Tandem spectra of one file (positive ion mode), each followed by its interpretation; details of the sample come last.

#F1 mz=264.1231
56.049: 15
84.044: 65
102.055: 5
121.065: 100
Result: Ion formula C14H18NO4+; adduct and structure open. (p = 1.00). Observed at 5.7 min.
Peaks: 56.049 C3H6N+; 84.044 C4H6NO+; 102.055 C4H8NO2+; 121.065 C8H9O+

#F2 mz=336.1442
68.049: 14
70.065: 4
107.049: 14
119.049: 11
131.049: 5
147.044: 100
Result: Ion formula C17H22NO6+; adduct and structure open. (p = 0.94). Observed at 5.7 min.
Peaks: 68.049 C4H6N+; 70.065 C4H8N+; 107.049 C7H7O+; 119.049 C8H7O+; 131.049 C9H7O+; 147.044 C9H7O2+

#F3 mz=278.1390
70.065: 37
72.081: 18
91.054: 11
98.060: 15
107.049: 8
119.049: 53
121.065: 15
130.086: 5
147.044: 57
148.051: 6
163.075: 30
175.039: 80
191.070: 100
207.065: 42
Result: Ion formula C15H20NO4+; adduct and structure open. Likely class: Cinnamic acids and derivatives. (p = 1.00). Observed at 5.8 min.
Peaks: 70.065 C4H8N+; 72.081 C4H10N+; 91.054 C7H7+; 98.060 C5H8NO+; 107.049 C7H7O+; 119.049 C8H7O+; 121.065 C8H9O+; 130.086 C6H12NO2+; 147.044 C9H7O2+; 163.075 C10H11O2+; 175.039 C10H7O3+; 191.070 C11H11O3+; 207.065 C11H11O4+

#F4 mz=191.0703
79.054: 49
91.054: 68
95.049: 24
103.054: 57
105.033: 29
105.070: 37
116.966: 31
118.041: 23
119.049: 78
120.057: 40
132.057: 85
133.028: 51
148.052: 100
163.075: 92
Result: Ion formula C11H11O3+; adduct and structure open. Likely class: Cinnamic acids and derivatives. (p = 1.00). Observed at 5.8 min.
Peaks: 79.054 C6H7+; 91.054 C7H7+; 95.049 C6H7O+; 103.054 C8H7+; 105.033 C7H5O+; 105.070 C8H9+; 118.041 C8H6O+•; 119.049 C8H7O+; 120.057 C8H8O+•; 132.057 C9H8O+•; 133.028 C8H5O2+; 148.052 C9H8O2+•; 163.075 C10H11O2+

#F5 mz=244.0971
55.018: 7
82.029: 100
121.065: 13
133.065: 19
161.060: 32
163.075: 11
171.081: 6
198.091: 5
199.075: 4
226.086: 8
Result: Likely formula C14H13NO3 ([M+H]+, ion C14H14NO3+). (p = 0.95). Observed at 5.9 min.
Peaks: 55.018 C3H3O+; 82.029 C4H4NO+; 121.065 C8H9O+; 133.065 C9H9O+; 161.060 C10H9O2+; 163.075 C10H11O2+; 171.081 C12H11O+; 198.091 C13H12NO+; 199.075 C13H11O2+; 226.086 C14H12NO2+

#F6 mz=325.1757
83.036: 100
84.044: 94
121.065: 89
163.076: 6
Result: Level 4: C16H24N2O5 | [M+H]+. Observed at 5.9 min.
Peaks: 84.044 C4H6NO+; 121.065 C8H9O+; 163.076 C10H11O2+

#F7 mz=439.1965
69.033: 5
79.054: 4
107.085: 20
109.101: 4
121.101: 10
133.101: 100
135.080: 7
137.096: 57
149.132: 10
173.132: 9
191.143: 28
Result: Ion formula C22H31O9+; adduct and structure open. (p = 0.94). Observed at 6.0 min.
Peaks: 69.033 C4H5O+; 79.054 C6H7+; 107.085 C8H11+; 109.101 C8H13+; 121.101 C9H13+; 133.101 C10H13+; 135.080 C9H11O+; 137.096 C9H13O+; 149.132 C11H17+; 173.132 C13H17+; 191.143 C13H19O+

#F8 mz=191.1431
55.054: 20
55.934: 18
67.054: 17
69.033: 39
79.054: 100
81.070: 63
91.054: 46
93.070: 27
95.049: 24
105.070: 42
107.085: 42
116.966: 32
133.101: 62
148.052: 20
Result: Ion formula C13H19O+; adduct and structure open. (p = 1.00) Possibly an in-source product of F7. Observed at 6.0 min.
Peaks: 55.054 C4H7+; 67.054 C5H7+; 69.033 C4H5O+; 79.054 C6H7+; 81.070 C6H9+; 91.054 C7H7+; 93.070 C7H9+; 95.049 C6H7O+; 105.070 C8H9+; 107.085 C8H11+; 133.101 C10H13+

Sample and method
Organism or sample type: Piper
MS platform: Orbitrap ID-X
Preparation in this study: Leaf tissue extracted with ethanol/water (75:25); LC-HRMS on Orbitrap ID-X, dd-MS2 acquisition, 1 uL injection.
Extract: ethanol/water 75:25
Method: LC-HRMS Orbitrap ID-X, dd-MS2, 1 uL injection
Material: leaf
Data set: Piper Plants LC-HRMS Screening
Tags: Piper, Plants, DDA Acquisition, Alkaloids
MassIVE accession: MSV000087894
